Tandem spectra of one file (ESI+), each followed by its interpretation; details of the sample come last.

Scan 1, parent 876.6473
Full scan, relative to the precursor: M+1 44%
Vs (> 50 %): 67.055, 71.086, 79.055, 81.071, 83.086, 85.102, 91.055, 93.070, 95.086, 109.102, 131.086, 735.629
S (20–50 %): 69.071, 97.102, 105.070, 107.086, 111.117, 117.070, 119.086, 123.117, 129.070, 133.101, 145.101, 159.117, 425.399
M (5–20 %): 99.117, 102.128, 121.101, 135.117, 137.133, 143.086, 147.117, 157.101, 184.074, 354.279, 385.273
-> The ion is C51H91NO8P+. Class: Glycerophospholipids. (p = 0.99). Retention 24.9 min. CE 30.
Peak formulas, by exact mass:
67.055 C5H7+
69.071 C5H9+
71.086 C5H11+
79.055 C6H7+
81.071 C6H9+
83.086 C6H11+
85.102 C6H13+
91.055 C7H7+
93.070 C7H9+
95.086 C7H11+
97.102 C7H13+
99.117 C7H15+
102.128 C6H16N+
105.070 C8H9+
107.086 C8H11+
109.102 C8H13+
111.117 C8H15+
117.070 C9H9+
119.086 C9H11+
121.101 C9H13+
123.117 C9H15+
129.070 C10H9+
131.086 C10H11+
133.101 C10H13+
135.117 C10H15+
137.133 C10H17+
143.086 C11H11+
145.101 C11H13+
147.117 C11H15+
157.101 C12H13+
159.117 C12H15+
184.074 C5H15NO4P+
354.279 C24H36NO+
425.399 C27H53O3+
735.629 C49H83O4+

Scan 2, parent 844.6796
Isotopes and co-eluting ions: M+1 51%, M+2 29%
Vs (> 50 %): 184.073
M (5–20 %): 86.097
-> Likely formula C48H94NO8P ([M+H]+, ion C48H95NO8P+). (p = 1.00). Retention 24.9 min. CE 30.
Peak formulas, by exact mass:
86.097 C5H12N+
184.073 C5H15NO4P+

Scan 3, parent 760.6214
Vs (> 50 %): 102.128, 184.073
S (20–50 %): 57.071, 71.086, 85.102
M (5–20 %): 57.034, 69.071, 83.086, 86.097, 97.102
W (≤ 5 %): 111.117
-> Lipid PE O-38:1 (C43H86NO7P, [M+H]+); chains and positions are not fixed. (p = 0.92). Retention 24.9 min. CE 30.
Peak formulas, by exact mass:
57.034 C3H5O+
57.071 C4H9+
69.071 C5H9+
71.086 C5H11+
83.086 C6H11+
85.102 C6H13+
86.097 C5H12N+
97.102 C7H13+
102.128 C6H16N+
111.117 C8H15+
184.073 C5H15NO4P+

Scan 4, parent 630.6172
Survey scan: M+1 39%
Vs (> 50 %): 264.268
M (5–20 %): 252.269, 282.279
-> Lipid: Cer 18:1;O2/24:1 (C42H81NO3, [M+H-H2O]+). Retention 24.9 min. CE 30.
Peak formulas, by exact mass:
252.269 C17H34N+
264.268 C18H34N+
282.279 C18H36NO+

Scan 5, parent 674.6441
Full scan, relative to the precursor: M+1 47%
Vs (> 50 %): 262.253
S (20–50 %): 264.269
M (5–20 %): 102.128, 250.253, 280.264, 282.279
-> Level 3: Cer 44:3;O2 | C44H83NO3 | [M+H]+. Only the total of carbons and double bonds is known. Retention 25.0 min. CE 30.
Peak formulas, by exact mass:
102.128 C6H16N+
250.253 C17H32N+
262.253 C18H32N+
264.269 C18H34N+
280.264 C18H34NO+
282.279 C18H36NO+

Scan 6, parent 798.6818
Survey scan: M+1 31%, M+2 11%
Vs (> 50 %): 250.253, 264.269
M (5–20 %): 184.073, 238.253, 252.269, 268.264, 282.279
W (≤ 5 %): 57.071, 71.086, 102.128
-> hexosylceramide; HexCer 41:1;O2; C47H91NO8; [M+H]+. Retention 25.0 min. CE 30.
Peak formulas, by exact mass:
57.071 C4H9+
71.086 C5H11+
102.128 C6H16N+
238.253 C16H32N+
250.253 C17H32N+
252.269 C17H34N+
264.269 C18H34N+
268.264 C17H34NO+
282.279 C18H36NO+

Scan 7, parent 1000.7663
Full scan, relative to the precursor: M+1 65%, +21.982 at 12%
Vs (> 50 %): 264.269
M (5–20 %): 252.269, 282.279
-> Likely formula C56H105NO13 ([M+H]+, ion C56H106NO13+). Class: Sphingolipids. (p = 1.00). Retention 25.1 min. CE 30.
Peak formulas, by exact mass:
252.269 C17H34N+
264.269 C18H34N+
282.279 C18H36NO+

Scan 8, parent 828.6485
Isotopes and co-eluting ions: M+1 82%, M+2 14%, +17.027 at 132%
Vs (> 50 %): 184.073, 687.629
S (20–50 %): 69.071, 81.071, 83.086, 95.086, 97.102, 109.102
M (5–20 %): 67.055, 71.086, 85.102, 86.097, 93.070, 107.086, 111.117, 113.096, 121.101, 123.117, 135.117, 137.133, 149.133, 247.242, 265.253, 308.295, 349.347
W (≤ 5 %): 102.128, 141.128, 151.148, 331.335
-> The ion is C47H91NO8P+. Class: Glycerophospholipids. (p = 0.99). Retention 25.1 min. CE 30.
Peak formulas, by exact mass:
67.055 C5H7+
69.071 C5H9+
71.086 C5H11+
81.071 C6H9+
83.086 C6H11+
85.102 C6H13+
86.097 C5H12N+
93.070 C7H9+
95.086 C7H11+
97.102 C7H13+
102.128 C6H16N+
107.086 C8H11+
109.102 C8H13+
111.117 C8H15+
113.096 C7H13O+
121.101 C9H13+
123.117 C9H15+
135.117 C10H15+
137.133 C10H17+
141.128 C9H17O+
149.133 C11H17+
151.148 C11H19+
184.073 C5H15NO4P+
247.242 C18H31+
265.253 C18H33O+
308.295 C20H38NO+
331.335 C24H43+
349.347 C24H45O+
687.629 C45H83O4+

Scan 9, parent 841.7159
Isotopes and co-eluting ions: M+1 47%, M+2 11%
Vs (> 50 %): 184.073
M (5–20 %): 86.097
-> sphingomyelin; SM 44:2;O2; C49H97N2O6P; [M+H]+. Retention 25.2 min. CE 30.
Peak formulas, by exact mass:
86.097 C5H12N+
184.073 C5H15NO4P+

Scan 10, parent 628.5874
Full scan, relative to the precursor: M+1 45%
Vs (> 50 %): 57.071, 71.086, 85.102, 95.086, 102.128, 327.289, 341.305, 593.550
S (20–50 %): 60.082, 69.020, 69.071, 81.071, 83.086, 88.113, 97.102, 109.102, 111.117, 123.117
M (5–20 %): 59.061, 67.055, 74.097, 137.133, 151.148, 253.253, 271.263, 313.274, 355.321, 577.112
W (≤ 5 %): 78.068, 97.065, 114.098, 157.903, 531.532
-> The ion is C38H78NO5+. (p = 1.00). Retention 25.2 min. CE 30.
Peak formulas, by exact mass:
57.071 C4H9+
67.055 C5H7+
69.071 C5H9+
71.086 C5H11+
81.071 C6H9+
83.086 C6H11+
85.102 C6H13+
95.086 C7H11+
97.065 C6H9O+
97.102 C7H13+
109.102 C8H13+
111.117 C8H15+
123.117 C9H15+
137.133 C10H17+
151.148 C11H19+
253.253 C17H33O+
271.263 C17H35O2+
313.274 C19H37O3+
327.289 C20H39O3+
341.305 C21H41O3+
355.321 C22H43O3+
593.550 C38H73O4+

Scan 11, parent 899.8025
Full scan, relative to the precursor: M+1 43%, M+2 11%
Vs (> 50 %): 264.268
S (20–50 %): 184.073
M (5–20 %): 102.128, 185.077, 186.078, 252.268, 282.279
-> Likely formula C53H103NO8 ([M+NH4]+, ion C53H107N2O8+). Class: Sphingolipids. (p = 0.97). Retention 25.2 min. CE 30.
Peak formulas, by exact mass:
102.128 C6H16N+
184.073 C9H12O4+•
252.268 C17H34N+
264.268 C18H34N+
282.279 C18H36NO+

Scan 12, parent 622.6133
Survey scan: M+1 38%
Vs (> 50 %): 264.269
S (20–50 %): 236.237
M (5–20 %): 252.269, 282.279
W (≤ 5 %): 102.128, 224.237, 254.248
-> Level 3: Cer 40:1;O2 | C40H79NO3 | [M+H]+. Retention 25.2 min. CE 30.
Peak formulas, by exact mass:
102.128 C6H16N+
224.237 C15H30N+
236.237 C16H30N+
252.269 C17H34N+
254.248 C16H32NO+
264.269 C18H34N+
282.279 C18H36NO+

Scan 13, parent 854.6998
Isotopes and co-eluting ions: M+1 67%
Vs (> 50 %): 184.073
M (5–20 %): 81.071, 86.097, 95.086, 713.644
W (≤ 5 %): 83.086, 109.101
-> Level 3: PC O-42:3 | C50H96NO7P | [M+H]+. Retention 25.2 min. CE 30.
Peak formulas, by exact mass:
81.071 C6H9+
83.086 C6H11+
86.097 C5H12N+
95.086 C7H11+
109.101 C8H13+
184.073 C5H15NO4P+
713.644 C47H85O4+

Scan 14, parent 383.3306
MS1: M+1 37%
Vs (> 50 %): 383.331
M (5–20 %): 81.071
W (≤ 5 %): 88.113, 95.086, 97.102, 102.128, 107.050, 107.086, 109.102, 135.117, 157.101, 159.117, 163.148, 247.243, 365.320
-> The ion is C27H43O+. Class: Steroids and steroid derivatives. (p = 1.00). Retention 25.2 min. CE 30.
Peak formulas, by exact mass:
81.071 C6H9+
95.086 C7H11+
97.102 C7H13+
107.050 C7H7O+
107.086 C8H11+
109.102 C8H13+
135.117 C10H15+
157.101 C12H13+
159.117 C12H15+
163.148 C12H19+
247.243 C18H31+
365.320 C27H41+
383.331 precursor

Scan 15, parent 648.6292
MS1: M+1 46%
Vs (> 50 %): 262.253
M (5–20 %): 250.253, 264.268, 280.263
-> Likely formula C42H81NO3 ([M+H]+, ion C42H82NO3+). (p = 0.98). Retention 25.3 min. CE 30.
Peak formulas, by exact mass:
250.253 C17H32N+
262.253 C18H32N+
264.268 C18H34N+
280.263 C18H34NO+

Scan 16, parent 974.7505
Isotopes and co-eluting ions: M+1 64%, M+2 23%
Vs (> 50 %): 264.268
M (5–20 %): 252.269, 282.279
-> Likely formula C54H103NO13 ([M+H]+, ion C54H104NO13+). Class: Sphingolipids. (p = 1.00). Retention 25.4 min. CE 30.
Peak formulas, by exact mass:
252.269 C17H34N+
264.268 C18H34N+
282.279 C18H36NO+

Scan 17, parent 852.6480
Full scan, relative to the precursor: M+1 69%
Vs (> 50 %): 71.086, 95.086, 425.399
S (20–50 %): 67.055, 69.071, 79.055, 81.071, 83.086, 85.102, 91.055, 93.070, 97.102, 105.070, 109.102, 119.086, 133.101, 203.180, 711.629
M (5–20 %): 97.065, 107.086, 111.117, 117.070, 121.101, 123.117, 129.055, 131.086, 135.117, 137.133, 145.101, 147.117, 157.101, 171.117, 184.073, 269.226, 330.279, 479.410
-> The ion is C49H91NO8P+. Class: Glycerophospholipids. (p = 0.98). Retention 25.4 min. CE 30.
Peak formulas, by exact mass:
67.055 C5H7+
69.071 C5H9+
71.086 C5H11+
79.055 C6H7+
81.071 C6H9+
83.086 C6H11+
85.102 C6H13+
91.055 C7H7+
93.070 C7H9+
95.086 C7H11+
97.065 C6H9O+
97.102 C7H13+
105.070 C8H9+
107.086 C8H11+
109.102 C8H13+
111.117 C8H15+
117.070 C9H9+
119.086 C9H11+
121.101 C9H13+
123.117 C9H15+
129.055 C6H9O3+
131.086 C10H11+
133.101 C10H13+
135.117 C10H15+
137.133 C10H17+
145.101 C11H13+
147.117 C11H15+
157.101 C12H13+
171.117 C13H15+
184.073 C5H15NO4P+
203.180 C15H23+
269.226 C20H29+
330.279 C22H36NO+
425.399 C27H53O3+
479.410 C30H55O4+
711.629 C47H83O4+

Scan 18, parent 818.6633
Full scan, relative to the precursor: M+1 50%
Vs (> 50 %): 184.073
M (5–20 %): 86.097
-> Lipid: PC 38:0 (C46H92NO8P, [M+H]+). Retention 25.4 min. CE 30.
Peak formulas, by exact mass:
86.097 C5H12N+
184.073 C5H15NO4P+

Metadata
Species: Homo sapiens
MS platform: Thermo Q Exactive Orbitrap
Material: pancreatic cancer cells
Strain: MiaPaCa-2
Extract: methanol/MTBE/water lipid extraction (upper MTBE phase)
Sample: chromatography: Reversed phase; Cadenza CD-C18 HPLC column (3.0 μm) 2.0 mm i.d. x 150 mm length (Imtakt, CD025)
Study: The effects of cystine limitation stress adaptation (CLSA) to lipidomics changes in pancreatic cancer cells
